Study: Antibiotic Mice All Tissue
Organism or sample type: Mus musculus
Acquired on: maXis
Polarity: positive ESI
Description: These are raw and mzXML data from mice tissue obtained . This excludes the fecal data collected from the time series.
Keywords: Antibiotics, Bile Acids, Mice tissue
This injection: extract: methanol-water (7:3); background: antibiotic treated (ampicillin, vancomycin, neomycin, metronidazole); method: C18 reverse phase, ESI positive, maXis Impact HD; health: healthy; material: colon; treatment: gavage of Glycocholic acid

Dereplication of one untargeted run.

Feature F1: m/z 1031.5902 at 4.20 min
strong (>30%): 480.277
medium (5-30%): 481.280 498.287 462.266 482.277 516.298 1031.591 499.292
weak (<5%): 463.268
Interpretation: Composition C52H91N2O14S2+; not identified further. Likely class: Steroids and steroid derivatives.
Annotated peaks: m/z 1031.591 C52H91N2O14S2+ precursor; m/z 462.266 C26H40NO4S+
Candidates for C26H45NO7S [2M+H]+, with the chance of each: taurohyocholic acid, CC(CCC(=O)NCCS(=O)(=O)O)C1CCC2C3C(O)C(O)C4CC(O)CCC4(C)C3CCC12C: 0.30; not listed: 0.70

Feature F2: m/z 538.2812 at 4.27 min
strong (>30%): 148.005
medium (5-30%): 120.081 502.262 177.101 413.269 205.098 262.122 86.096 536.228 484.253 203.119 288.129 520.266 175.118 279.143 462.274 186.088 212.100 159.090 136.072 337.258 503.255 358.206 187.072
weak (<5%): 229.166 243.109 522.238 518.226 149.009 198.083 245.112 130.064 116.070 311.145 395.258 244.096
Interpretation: Composition C26H45NNaO7S+; not identified further.
Annotated peaks: m/z 395.258 C21H40NaO3S+; m/z 337.258 C17H37O6+; m/z 311.145 C14H24NaO6+; m/z 279.143 C12H23O7+; m/z 187.072 C10H12NaO2+; m/z 186.088 C10H13NNaO+; m/z 148.005 C2H7NNaO3S+; m/z 120.081 C8H10N+; m/z 116.070 C5H10NO2+; m/z 86.096 C5H12N+

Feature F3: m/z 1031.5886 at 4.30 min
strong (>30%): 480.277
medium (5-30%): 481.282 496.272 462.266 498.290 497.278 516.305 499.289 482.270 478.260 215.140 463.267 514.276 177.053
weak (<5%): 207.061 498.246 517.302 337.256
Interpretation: Composition C52H91N2O14S2+; not identified further.
Annotated peaks: m/z 514.276 C33H40NO2S+; m/z 462.266 C26H40NO4S+; m/z 207.061 C6H11N2O6+
Candidates for C26H45NO7S [2M+H]+, with the chance of each: taurohyocholic acid, CC(CCC(=O)NCCS(=O)(=O)O)C1CCC2C3C(O)C(O)C4CC(O)CCC4(C)C3CCC12C: 0.30; Taurocholic acid, CC(CCC(=O)NCCS(=O)(=O)O)C1CCC2C3C(O)CC4CC(O)CCC4(C)C3CC(O)C12C: 0.13; not listed: 0.57

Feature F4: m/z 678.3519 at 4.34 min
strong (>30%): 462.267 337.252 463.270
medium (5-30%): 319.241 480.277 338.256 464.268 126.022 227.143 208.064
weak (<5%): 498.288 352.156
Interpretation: Likely formula C32H55NO12S ([M+H]+, ion C32H56NO12S+). Likely class: Steroids and steroid derivatives.
Annotated peaks: m/z 498.288 C26H44NO6S+; m/z 464.268 C22H42NO7S+; m/z 462.267 C22H40NO9+; m/z 352.156 C18H26NO4S+; m/z 337.252 C24H33O+; m/z 319.241 C24H31+; m/z 227.143 C16H19O+; m/z 208.064 C7H14NO4S+; m/z 126.022 C2H8NO3S+
Candidates for C32H55NO12S [M+H]+, with the chance of each: CC(CCC(=O)NCCS(=O)(=O)O)C1CCC2C3C(O)CC4CC(OC5OC(CO)C(O)C(O)C5O)CCC4(C)C3CC(O)C12C: 0.43; not listed: 0.57

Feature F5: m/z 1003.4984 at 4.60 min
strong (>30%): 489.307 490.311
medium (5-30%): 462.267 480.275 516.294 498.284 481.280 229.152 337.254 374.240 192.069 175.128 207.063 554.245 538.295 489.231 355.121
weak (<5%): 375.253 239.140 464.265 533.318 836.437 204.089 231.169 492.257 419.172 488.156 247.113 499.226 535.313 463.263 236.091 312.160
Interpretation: Unassigned.
